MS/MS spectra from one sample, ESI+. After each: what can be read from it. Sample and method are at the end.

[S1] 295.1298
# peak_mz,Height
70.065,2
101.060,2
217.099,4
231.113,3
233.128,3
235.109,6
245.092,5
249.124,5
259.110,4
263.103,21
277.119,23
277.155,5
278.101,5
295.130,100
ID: Likely formula C14H18N2O5 ([M+H]+, ion C14H19N2O5+). RT 133 s.
Peaks: 70.065 C4H8N+ | 101.060 C5H9O2+ loss of C9H10N2O3 | 231.113 C13H15N2O2+ loss of CH2O2 + H2O | 233.128 C13H17N2O2+ loss of CH2O3 | 235.109 C12H15N2O3+ loss of C2H4O2 | 245.092 C13H13N2O3+ loss of CH6O2 | 249.124 C13H17N2O3+ loss of CH2O2 | 263.103 C13H15N2O4+ loss of CH4O | 277.119 C14H17N2O4+ loss of H2O | 295.130 C14H19N2O5+ precursor

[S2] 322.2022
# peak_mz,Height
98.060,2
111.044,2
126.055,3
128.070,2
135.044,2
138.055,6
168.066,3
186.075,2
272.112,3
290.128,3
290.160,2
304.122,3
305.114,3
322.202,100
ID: Ion formula C18H28NO4+; adduct and structure open. RT 134 s.
Peaks: 98.060 C5H8NO+ | 111.044 C6H7O2+ | 126.055 C6H8NO2+ loss of C12H20O2 | 128.070 C6H10NO2+ loss of C12H18O2 | 135.044 C8H7O2+ loss of C10H21NO2 | 138.055 C7H8NO2+ loss of C11H20O2 | 168.066 C8H10NO3+ loss of C10H18O | 186.075 C8H12NO4+ loss of C10H16 | 322.202 C18H28NO4+ precursor

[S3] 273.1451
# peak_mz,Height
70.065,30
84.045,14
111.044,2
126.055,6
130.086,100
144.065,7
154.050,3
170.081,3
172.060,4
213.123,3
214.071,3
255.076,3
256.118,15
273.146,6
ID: Likely formula C12H20N2O5 ([M+H]+, ion C12H21N2O5+). Class: Carboxylic acids and derivatives. RT 135 s.
Chance of each structure for C12H20N2O5 [M+H]+: COC(=O)C(N)CCC(=O)N1CCCC1C(=O)OC (in silico) (0.17) | other (0.83)
Peaks: 70.065 C4H8N+ | 84.045 C4H6NO+ loss of C8H15NO4 | 126.055 C6H8NO2+ loss of C6H13NO3 | 130.086 C6H12NO2+ loss of C6H9NO3 | 144.065 C6H10NO3+ loss of C6H11NO2 | 256.118 C12H18NO5+ loss of NH3 | 273.146 C12H21N2O5+ precursor

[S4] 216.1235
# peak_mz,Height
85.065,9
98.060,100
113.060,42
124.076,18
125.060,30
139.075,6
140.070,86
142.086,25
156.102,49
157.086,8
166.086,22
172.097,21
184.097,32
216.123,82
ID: Ion formula C10H18NO4+; adduct and structure open. RT 136 s.
Peaks: 85.065 C5H9O+ loss of C5H9NO3 | 98.060 C5H8NO+ loss of C5H10O3 | 113.060 C6H9O2+ loss of C4H9NO2 | 124.076 C7H10NO+ loss of C3H8O3 | 125.060 C7H9O2+ loss of C3H9NO2 | 139.075 C8H11O2+ loss of C2H7NO2 | 140.070 C7H10NO2+ loss of C3H8O2 | 142.086 C7H12NO2+ loss of C3H6O2 | 156.102 C8H14NO2+ loss of C2H4O2 | 157.086 C8H13O3+ loss of C2H5NO | 166.086 C9H12NO2+ loss of CH6O2 | 172.097 C8H14NO3+ loss of C2H4O | 184.097 C9H14NO3+ loss of CH4O | 216.123 C10H18NO4+ precursor

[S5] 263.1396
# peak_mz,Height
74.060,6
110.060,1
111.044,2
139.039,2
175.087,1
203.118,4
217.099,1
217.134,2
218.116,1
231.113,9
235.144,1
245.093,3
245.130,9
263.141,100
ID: Ion formula C14H19N2O3+; adduct and structure open. RT 139 s.
Peaks: 74.060 C3H8NO+ loss of C11H11NO2 | 110.060 C6H8NO+ loss of C8H11NO2 | 111.044 C6H7O2+ loss of C8H12N2O | 139.039 C7H7O3+ loss of C7H12N2 | 175.087 C10H11N2O+ loss of C4H8O2 | 203.118 C12H15N2O+ loss of C2H4O2 | 217.134 C13H17N2O+ loss of CH2O2 | 231.113 C13H15N2O2+ loss of CH4O | 235.144 C13H19N2O2+ loss of CO | 245.130 C14H17N2O2+ loss of H2O | 263.141 C14H19N2O3+ precursor

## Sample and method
Listed for the study as a whole: environmental samples, Synechococcus
Acquired on: Q Exactive
Sample metadata: method: positive mode, Q Exactive, MS2 DDA; material: marine DOM extract with 5 ug/mL algae extract added
Data set: DOM LCMS Interlab Ring Trial - Lab 2
